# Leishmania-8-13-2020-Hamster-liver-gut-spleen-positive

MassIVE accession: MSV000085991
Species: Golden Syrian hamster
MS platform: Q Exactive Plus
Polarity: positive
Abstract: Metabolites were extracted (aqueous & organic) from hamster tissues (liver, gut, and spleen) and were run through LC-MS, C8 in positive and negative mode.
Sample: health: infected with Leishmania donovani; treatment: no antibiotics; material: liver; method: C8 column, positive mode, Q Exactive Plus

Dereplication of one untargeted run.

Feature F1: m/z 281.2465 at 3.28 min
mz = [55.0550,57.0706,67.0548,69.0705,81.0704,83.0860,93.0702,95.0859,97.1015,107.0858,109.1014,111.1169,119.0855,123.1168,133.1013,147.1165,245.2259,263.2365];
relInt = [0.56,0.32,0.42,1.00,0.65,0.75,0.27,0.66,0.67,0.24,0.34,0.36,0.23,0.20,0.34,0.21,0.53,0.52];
Ion formula C18H33O2+; adduct and structure open. Class: Fatty Acyls. Estimated probability 1.00.
Annotated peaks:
- m/z 263.2365 C18H31O+
- m/z 245.2259 C18H29+
- m/z 147.1165 C11H15+
- m/z 133.1013 C10H13+
- m/z 123.1168 C9H15+
- m/z 119.0855 C9H11+
- m/z 111.1169 C8H15+
- m/z 109.1014 C8H13+
- m/z 107.0858 C8H11+
- m/z 97.1015 C7H13+
- m/z 95.0859 C7H11+
- m/z 93.0702 C7H9+
- m/z 83.0860 C6H11+
- m/z 81.0704 C6H9+
- m/z 69.0705 C5H9+
- m/z 67.0548 C5H7+
- m/z 57.0706 C4H9+
- m/z 55.0550 C4H7+

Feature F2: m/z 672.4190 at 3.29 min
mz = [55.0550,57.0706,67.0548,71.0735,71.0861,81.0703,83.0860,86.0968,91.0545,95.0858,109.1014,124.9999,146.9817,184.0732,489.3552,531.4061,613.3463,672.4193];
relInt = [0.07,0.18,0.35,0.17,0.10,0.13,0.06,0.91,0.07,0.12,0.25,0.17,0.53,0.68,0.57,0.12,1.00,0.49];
Ion formula C33H64NNaO9P+; adduct and structure open. Estimated probability 0.99.
Annotated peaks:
- m/z 672.4193 precursor
- m/z 613.3463 C30H55NaO9P+
- m/z 489.3552 C28H50NaO5+
- m/z 146.9817 C2H5NaO4P+
- m/z 109.1014 C8H13+
- m/z 95.0858 C7H11+
- m/z 91.0545 C7H7+
- m/z 86.0968 C5H12N+
- m/z 83.0860 C6H11+
- m/z 81.0703 C6H9+
- m/z 71.0861 C5H11+
- m/z 67.0548 C5H7+
- m/z 57.0706 C4H9+
- m/z 55.0550 C4H7+

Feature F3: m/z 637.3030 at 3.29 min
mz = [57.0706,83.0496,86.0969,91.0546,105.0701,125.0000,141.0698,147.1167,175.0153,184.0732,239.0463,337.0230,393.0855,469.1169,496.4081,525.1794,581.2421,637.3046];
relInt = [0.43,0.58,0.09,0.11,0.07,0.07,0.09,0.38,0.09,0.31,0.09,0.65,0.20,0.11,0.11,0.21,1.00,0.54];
Unassigned.

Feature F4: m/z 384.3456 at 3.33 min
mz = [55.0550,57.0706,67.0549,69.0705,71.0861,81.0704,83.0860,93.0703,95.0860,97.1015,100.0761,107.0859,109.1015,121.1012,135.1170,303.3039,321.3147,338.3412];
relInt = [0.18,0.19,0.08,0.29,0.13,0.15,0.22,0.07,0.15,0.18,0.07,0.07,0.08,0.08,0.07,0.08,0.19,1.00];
Ion C23H46NO3+, likely [M+H]+ of C23H45NO3; structure open. Estimated probability 0.95.
Annotated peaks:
- m/z 338.3412 C22H44NO+
- m/z 321.3147 C22H41O+
- m/z 303.3039 C22H39+
- m/z 135.1170 C10H15+
- m/z 121.1012 C9H13+
- m/z 109.1015 C8H13+
- m/z 107.0859 C8H11+
- m/z 100.0761 C5H10NO+
- m/z 97.1015 C7H13+
- m/z 95.0860 C7H11+
- m/z 93.0703 C7H9+
- m/z 83.0860 C6H11+
- m/z 81.0704 C6H9+
- m/z 71.0861 C5H11+
- m/z 69.0705 C5H9+
- m/z 67.0549 C5H7+
- m/z 57.0706 C4H9+
- m/z 55.0550 C4H7+

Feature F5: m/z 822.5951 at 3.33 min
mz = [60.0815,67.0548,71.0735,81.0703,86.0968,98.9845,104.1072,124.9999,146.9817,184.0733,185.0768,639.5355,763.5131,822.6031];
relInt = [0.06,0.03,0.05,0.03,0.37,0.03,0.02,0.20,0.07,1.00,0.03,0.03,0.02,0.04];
Ion formula C45H86NNaO8P+; adduct and structure open. Another ion of the same compound would help confirm this. Estimated probability 0.97.
Annotated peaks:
- m/z 822.6031 precursor
- m/z 146.9817 C2H5NaO4P+
- m/z 86.0968 C5H12N+
- m/z 60.0815 C3H10N+

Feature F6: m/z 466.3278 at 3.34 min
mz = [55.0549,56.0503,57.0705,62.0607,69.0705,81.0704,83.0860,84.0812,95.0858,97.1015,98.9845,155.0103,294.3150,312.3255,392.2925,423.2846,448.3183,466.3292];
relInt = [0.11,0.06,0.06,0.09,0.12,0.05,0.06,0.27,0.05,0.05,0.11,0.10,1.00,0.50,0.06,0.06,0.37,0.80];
Ion C23H49NO6P+, likely [M+H]+ of C23H48NO6P; structure open. Estimated probability 0.97.
Annotated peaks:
- m/z 466.3292 precursor
- m/z 448.3183 C23H47NO5P+
- m/z 392.2925 C20H43NO4P+
- m/z 312.3255 C20H42NO+
- m/z 294.3150 C20H40N+
- m/z 155.0103 C3H8O5P+
- m/z 98.9845 H4O4P+
- m/z 97.1015 C7H13+
- m/z 95.0858 C7H11+
- m/z 84.0812 C5H10N+
- m/z 83.0860 C6H11+
- m/z 81.0704 C6H9+
- m/z 69.0705 C5H9+
- m/z 62.0607 C2H8NO+
- m/z 57.0705 C4H9+
- m/z 56.0503 C3H6N+
- m/z 55.0549 C4H7+

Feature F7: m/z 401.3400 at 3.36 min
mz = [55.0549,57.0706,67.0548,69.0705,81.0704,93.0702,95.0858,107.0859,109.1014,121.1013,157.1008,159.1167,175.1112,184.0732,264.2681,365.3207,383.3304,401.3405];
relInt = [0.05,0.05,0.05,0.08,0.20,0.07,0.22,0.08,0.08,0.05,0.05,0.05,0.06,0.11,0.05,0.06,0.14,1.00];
Level 4: C27H45O2+.
Annotated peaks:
- m/z 401.3405 precursor
- m/z 383.3304 C27H43O+
- m/z 365.3207 C27H41+
- m/z 175.1112 C12H15O+
- m/z 159.1167 C12H15+
- m/z 157.1008 C12H13+
- m/z 121.1013 C9H13+
- m/z 109.1014 C8H13+
- m/z 107.0859 C8H11+
- m/z 95.0858 C7H11+
- m/z 93.0702 C7H9+
- m/z 81.0704 C6H9+
- m/z 69.0705 C5H9+
- m/z 67.0548 C5H7+
- m/z 57.0706 C4H9+
- m/z 55.0549 C4H7+

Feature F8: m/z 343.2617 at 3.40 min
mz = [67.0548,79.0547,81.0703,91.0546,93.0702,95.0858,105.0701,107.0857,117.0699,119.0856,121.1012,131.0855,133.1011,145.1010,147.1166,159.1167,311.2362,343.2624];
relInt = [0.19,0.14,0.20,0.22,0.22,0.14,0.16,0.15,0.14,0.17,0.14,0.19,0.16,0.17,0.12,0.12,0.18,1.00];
Ion formula C23H35O2+; adduct and structure open. Estimated probability 1.00.
Annotated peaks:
- m/z 343.2624 precursor
- m/z 311.2362 C22H31O+
- m/z 159.1167 C12H15+
- m/z 147.1166 C11H15+
- m/z 145.1010 C11H13+
- m/z 133.1011 C10H13+
- m/z 131.0855 C10H11+
- m/z 121.1012 C9H13+
- m/z 119.0856 C9H11+
- m/z 117.0699 C9H9+
- m/z 107.0857 C8H11+
- m/z 105.0701 C8H9+
- m/z 95.0858 C7H11+
- m/z 93.0702 C7H9+
- m/z 91.0546 C7H7+
- m/z 81.0703 C6H9+
- m/z 79.0547 C6H7+
- m/z 67.0548 C5H7+

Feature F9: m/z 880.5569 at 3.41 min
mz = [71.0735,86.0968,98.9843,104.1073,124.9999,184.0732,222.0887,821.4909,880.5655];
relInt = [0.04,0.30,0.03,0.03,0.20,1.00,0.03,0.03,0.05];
Unknown.

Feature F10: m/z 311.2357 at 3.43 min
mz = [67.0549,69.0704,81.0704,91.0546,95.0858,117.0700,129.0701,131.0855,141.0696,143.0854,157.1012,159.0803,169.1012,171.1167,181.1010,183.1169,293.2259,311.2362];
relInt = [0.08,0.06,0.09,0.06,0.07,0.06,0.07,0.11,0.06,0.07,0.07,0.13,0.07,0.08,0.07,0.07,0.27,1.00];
Ion formula C22H31O+; adduct and structure open. Estimated probability 0.99. Possibly an in-source product of F8.
Annotated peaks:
- m/z 311.2362 precursor
- m/z 293.2259 C22H29+
- m/z 183.1169 C14H15+
- m/z 181.1010 C14H13+
- m/z 171.1167 C13H15+
- m/z 169.1012 C13H13+
- m/z 159.0803 C11H11O+
- m/z 157.1012 C12H13+
- m/z 143.0854 C11H11+
- m/z 141.0696 C11H9+
- m/z 131.0855 C10H11+
- m/z 129.0701 C10H9+
- m/z 117.0700 C9H9+
- m/z 95.0858 C7H11+
- m/z 91.0546 C7H7+
- m/z 81.0704 C6H9+
- m/z 69.0704 C5H9+
- m/z 67.0549 C5H7+

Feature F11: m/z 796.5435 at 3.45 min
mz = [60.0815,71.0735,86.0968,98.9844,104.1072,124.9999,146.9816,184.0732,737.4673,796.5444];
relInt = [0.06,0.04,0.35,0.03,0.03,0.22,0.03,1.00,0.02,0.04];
Ion formula C42H80NNaO9P+; adduct and structure open. Another ion of the same compound would help confirm this. Estimated probability 0.93.
Annotated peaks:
- m/z 796.5444 precursor
- m/z 86.0968 C5H12N+
- m/z 60.0815 C3H10N+

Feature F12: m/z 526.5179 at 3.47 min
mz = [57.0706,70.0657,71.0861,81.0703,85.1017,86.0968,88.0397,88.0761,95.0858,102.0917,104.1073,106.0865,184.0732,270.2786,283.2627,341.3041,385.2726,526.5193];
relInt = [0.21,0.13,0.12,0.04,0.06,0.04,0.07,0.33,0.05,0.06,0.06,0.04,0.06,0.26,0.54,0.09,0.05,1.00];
Ion formula C33H68NO3+; adduct and structure open. Estimated probability 0.98.
Annotated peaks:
- m/z 526.5193 precursor
- m/z 341.3041 C21H41O3+
- m/z 283.2627 C18H35O2+
- m/z 270.2786 C17H36NO+
- m/z 95.0858 C7H11+
- m/z 85.1017 C6H13+
- m/z 81.0703 C6H9+
- m/z 71.0861 C5H11+
- m/z 57.0706 C4H9+

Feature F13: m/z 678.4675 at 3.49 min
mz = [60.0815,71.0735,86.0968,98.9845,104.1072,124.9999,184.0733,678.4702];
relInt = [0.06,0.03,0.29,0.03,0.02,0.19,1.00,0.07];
Ion formula C35H69NO9P+; adduct and structure open. Class: Glycerophospholipids. Estimated probability 0.98.
Annotated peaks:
- m/z 678.4702 precursor
- m/z 184.0733 C5H15NO4P+
- m/z 124.9999 C2H6O4P+
- m/z 86.0968 C5H12N+
- m/z 60.0815 C3H10N+

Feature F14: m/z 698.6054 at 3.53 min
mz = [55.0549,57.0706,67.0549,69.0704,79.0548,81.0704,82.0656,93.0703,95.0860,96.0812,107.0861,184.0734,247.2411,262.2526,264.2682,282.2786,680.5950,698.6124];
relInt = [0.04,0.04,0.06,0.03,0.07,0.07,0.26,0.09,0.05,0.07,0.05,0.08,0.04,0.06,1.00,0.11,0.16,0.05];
Level 4: C45H79NO4 | [M+H]+.
Annotated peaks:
- m/z 698.6124 precursor
- m/z 282.2786 C18H36NO+
- m/z 264.2682 C18H34N+
- m/z 262.2526 C18H32N+
- m/z 107.0861 C8H11+
- m/z 96.0812 C6H10N+
- m/z 95.0860 C7H11+
- m/z 93.0703 C7H9+
- m/z 82.0656 C5H8N+
- m/z 81.0704 C6H9+
- m/z 79.0548 C6H7+
- m/z 67.0549 C5H7+
- m/z 55.0549 C4H7+

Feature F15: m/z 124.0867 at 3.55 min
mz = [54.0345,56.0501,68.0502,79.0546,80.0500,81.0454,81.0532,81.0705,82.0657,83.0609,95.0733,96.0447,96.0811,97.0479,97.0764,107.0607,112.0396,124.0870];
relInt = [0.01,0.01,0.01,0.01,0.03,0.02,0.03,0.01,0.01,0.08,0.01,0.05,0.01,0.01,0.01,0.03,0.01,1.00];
Ion formula C6H10N3+; adduct and structure open. Estimated probability 1.00.
Annotated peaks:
- m/z 124.0870 precursor
- m/z 107.0607 C6H7N2+
- m/z 97.0764 C5H9N2+
- m/z 83.0609 C4H7N2+
- m/z 82.0657 C5H8N+
- m/z 81.0454 C4H5N2+
- m/z 80.0500 C5H6N+
- m/z 68.0502 C4H6N+
- m/z 56.0501 C3H6N+
- m/z 54.0345 C3H4N+

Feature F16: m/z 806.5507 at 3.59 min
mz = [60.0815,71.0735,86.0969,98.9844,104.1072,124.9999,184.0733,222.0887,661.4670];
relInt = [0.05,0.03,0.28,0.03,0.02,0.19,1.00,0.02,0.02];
Ion formula C42H81NO11P+; adduct and structure open. Estimated probability 0.96.
Annotated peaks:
- m/z 184.0733 C5H15NO4P+
- m/z 124.9999 C2H6O4P+
- m/z 86.0969 C5H12N+
- m/z 60.0815 C3H10N+

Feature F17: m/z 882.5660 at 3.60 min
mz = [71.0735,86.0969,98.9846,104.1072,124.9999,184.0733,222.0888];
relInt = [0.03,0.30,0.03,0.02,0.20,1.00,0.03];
Unknown.

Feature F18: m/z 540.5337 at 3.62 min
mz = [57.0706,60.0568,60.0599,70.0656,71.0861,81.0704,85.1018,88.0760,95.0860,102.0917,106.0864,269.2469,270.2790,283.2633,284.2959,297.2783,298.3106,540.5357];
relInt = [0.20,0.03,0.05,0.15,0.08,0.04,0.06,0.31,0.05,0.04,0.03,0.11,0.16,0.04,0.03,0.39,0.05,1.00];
Ion formula C34H70NO3+; adduct and structure open. Estimated probability 0.97.
Annotated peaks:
- m/z 540.5357 precursor
- m/z 298.3106 C19H40NO+
- m/z 297.2783 C19H37O2+
- m/z 284.2959 C18H38NO+
- m/z 283.2633 C18H35O2+
- m/z 270.2790 C17H36NO+
- m/z 269.2469 C17H33O2+
- m/z 106.0864 C4H12NO2+
- m/z 102.0917 C5H12NO+
- m/z 95.0860 C7H11+
- m/z 88.0760 C4H10NO+
- m/z 85.1018 C6H13+
- m/z 81.0704 C6H9+
- m/z 71.0861 C5H11+
- m/z 70.0656 C4H8N+
- m/z 57.0706 C4H9+

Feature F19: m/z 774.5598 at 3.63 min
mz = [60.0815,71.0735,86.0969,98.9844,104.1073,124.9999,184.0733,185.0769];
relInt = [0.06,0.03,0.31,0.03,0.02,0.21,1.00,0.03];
Ion formula C42H81NO9P+; adduct and structure open. Class: Glycerophospholipids. Estimated probability 0.95.
Annotated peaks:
- m/z 184.0733 C5H15NO4P+
- m/z 124.9999 C2H6O4P+
- m/z 86.0969 C5H12N+
- m/z 60.0815 C3H10N+

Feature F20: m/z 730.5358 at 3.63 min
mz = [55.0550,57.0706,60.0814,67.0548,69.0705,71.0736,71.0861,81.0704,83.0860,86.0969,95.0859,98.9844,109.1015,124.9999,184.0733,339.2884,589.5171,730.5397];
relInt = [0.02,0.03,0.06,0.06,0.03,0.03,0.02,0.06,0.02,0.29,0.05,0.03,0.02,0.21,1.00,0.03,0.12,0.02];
Ion formula C40H77NO8P+; adduct and structure open. Class: Glycerophospholipids. Estimated probability 1.00.
Annotated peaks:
- m/z 730.5397 precursor
- m/z 184.0733 C5H15NO4P+
- m/z 124.9999 C2H6O4P+
- m/z 95.0859 C7H11+
- m/z 86.0969 C5H12N+
- m/z 81.0704 C6H9+
- m/z 67.0548 C5H7+
- m/z 60.0814 C3H10N+

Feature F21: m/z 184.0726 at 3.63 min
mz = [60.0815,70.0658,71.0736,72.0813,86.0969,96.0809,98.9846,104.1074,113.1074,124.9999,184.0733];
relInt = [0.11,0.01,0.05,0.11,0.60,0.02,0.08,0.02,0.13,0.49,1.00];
Ion formula C5H15NO4P+; adduct and structure open. May be an in-source fragment. Estimated probability 1.00.
Annotated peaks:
- m/z 184.0733 precursor
- m/z 124.9999 C2H6O4P+
- m/z 98.9846 H4O4P+
- m/z 86.0969 C5H12N+
- m/z 72.0813 C4H10N+
- m/z 60.0815 C3H10N+

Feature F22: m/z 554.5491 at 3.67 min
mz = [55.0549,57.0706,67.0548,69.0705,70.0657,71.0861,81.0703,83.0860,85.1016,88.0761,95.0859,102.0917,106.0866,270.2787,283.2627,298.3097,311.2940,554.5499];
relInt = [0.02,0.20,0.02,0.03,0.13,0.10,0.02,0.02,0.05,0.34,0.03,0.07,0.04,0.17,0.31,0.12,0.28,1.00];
Ion formula C35H72NO3+; adduct and structure open. Estimated probability 0.99.
Annotated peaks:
- m/z 554.5499 precursor
- m/z 311.2940 C20H39O2+
- m/z 298.3097 C19H40NO+
- m/z 283.2627 C18H35O2+
- m/z 270.2787 C17H36NO+
- m/z 95.0859 C7H11+
- m/z 85.1016 C6H13+
- m/z 83.0860 C6H11+
- m/z 81.0703 C6H9+
- m/z 71.0861 C5H11+
- m/z 69.0705 C5H9+
- m/z 67.0548 C5H7+
- m/z 57.0706 C4H9+
- m/z 55.0549 C4H7+

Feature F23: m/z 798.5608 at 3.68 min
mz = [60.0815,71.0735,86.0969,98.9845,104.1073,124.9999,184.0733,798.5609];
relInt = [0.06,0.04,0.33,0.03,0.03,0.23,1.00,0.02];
[M+H]+ of PC 36:4;O, C44H80NO9P. Estimated probability 0.95.
Annotated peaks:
- m/z 798.5609 precursor
- m/z 184.0733 C5H15NO4P+
- m/z 124.9999 C2H6O4P+
- m/z 86.0969 C5H12N+
- m/z 60.0815 C3H10N+

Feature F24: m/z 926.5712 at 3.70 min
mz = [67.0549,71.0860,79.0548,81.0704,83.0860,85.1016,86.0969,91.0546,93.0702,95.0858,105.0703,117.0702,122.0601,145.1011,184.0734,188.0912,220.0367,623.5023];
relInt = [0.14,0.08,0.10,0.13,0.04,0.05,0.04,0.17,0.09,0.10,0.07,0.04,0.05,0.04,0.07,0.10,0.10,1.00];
Ion C49H85NO13P+, likely [M+H]+ of C49H84NO13P; structure open. Class: Glycerophospholipids. Estimated probability 0.92.
Candidates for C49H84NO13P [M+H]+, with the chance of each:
- CCC=CCC=CCC=CCC=CCC=CCC=CCCC(=O)OC(COC(=O)CCCCCCCCCCCCCCC)COP(=O)(O)OCCNCC1(O)OCC(O)C(O)C1O 0.47
- none of these 0.53
Annotated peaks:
- m/z 220.0367 C7H11NO5P+
- m/z 188.0912 C8H14NO4+
- m/z 184.0734 C5H15NO4P+
- m/z 145.1011 C11H13+
- m/z 122.0601 C7H8NO+
- m/z 105.0703 C8H9+
- m/z 95.0858 C7H11+
- m/z 93.0702 C7H9+
- m/z 91.0546 C7H7+
- m/z 86.0969 C5H12N+
- m/z 85.1016 C6H13+
- m/z 83.0860 C6H11+
- m/z 81.0704 C6H9+
- m/z 79.0548 C6H7+
- m/z 71.0860 C5H11+
- m/z 67.0549 C5H7+

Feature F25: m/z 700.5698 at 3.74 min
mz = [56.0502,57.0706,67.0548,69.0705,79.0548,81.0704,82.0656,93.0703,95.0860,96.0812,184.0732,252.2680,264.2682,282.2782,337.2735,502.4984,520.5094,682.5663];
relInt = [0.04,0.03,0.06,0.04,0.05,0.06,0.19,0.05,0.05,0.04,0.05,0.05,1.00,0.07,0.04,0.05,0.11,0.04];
HexCer 18:1;O2/16:0, C40H77NO8, [M+H]+; hexosylceramide by its class-specific fragments.
Annotated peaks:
- m/z 520.5094 C34H66NO2+
- m/z 502.4984 C34H64NO+
- m/z 337.2735 C21H37O3+
- m/z 264.2682 C18H34N+
- m/z 252.2680 C17H34N+
- m/z 96.0812 C6H10N+
- m/z 95.0860 C7H11+
- m/z 93.0703 C7H9+
- m/z 82.0656 C5H8N+
- m/z 81.0704 C6H9+
- m/z 79.0548 C6H7+
- m/z 67.0548 C5H7+

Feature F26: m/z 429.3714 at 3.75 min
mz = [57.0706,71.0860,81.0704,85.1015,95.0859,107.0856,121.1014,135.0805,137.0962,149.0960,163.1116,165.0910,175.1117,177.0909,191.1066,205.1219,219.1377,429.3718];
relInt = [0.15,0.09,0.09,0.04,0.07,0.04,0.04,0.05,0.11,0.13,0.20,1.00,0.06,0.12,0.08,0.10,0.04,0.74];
Ion formula C29H49O2+; adduct and structure open. Class: Prenol lipids. Estimated probability 0.99.
Candidates, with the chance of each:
- Cc1c(C)c2c(c(C)c1O)C=CC(C)(CCCC(C)CCCC(C)CCCC(C)C)O2 as [M+H]+ 0.12
- Tocopherylquinone, CC1=C(C)C(=O)C(CCC(C)(O)CCCC(C)CCCC(C)CCCC(C)C)=C(C)C1=O as [M+H-H2O]+ 0.09
- Cc1c(C)c2c(c(C)c1O)CCC(C)(CCCC(C)CCCC(C)CCCC(C)(C)O)O2 as [M+H-H2O]+ 0.04
- 13-hydroxy-alpha-tocopherol, Cc1c(C)c2c(c(C)c1O)CCC(C)(CCCC(C)CCCC(C)CCCC(C)CO)O2 as [M+H-H2O]+ 0.03
- none of these 0.72
Annotated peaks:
- m/z 429.3718 precursor
- m/z 219.1377 C14H19O2+
- m/z 205.1219 C13H17O2+
- m/z 191.1066 C12H15O2+
- m/z 177.0909 C11H13O2+
- m/z 175.1117 C12H15O+
- m/z 165.0910 C10H13O2+
- m/z 163.1116 C11H15O+
- m/z 149.0960 C10H13O+
- m/z 137.0962 C9H13O+
- m/z 135.0805 C9H11O+
- m/z 121.1014 C9H13+
- m/z 107.0856 C8H11+
- m/z 95.0859 C7H11+
- m/z 85.1015 C6H13+
- m/z 81.0704 C6H9+
- m/z 71.0860 C5H11+
- m/z 57.0706 C4H9+

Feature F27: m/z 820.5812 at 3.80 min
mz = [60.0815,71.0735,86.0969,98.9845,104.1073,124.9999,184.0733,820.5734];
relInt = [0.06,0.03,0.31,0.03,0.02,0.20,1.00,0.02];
Ion formula C47H83NO8P+; adduct and structure open. Estimated probability 0.99.
Annotated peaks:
- m/z 184.0733 C5H15NO4P+
- m/z 124.9999 C2H6O4P+
- m/z 86.0969 C5H12N+
- m/z 60.0815 C3H10N+

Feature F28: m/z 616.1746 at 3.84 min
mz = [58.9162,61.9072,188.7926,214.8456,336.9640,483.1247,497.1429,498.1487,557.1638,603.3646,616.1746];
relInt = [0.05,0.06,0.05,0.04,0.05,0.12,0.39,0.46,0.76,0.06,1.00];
Not annotated.

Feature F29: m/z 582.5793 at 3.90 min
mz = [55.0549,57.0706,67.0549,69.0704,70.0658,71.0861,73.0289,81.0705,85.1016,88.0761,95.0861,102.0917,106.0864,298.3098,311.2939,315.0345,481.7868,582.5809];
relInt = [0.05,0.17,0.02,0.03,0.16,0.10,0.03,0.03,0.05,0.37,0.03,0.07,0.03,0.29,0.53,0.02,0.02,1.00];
Ion formula C37H76NO3+; adduct and structure open. Estimated probability 0.98.
Annotated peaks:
- m/z 582.5809 precursor
- m/z 311.2939 C20H39O2+
- m/z 298.3098 C19H40NO+
- m/z 95.0861 C7H11+
- m/z 85.1016 C6H13+
- m/z 81.0705 C6H9+
- m/z 73.0289 C3H5O2+
- m/z 71.0861 C5H11+
- m/z 69.0704 C5H9+
- m/z 67.0549 C5H7+
- m/z 57.0706 C4H9+
- m/z 55.0549 C4H7+
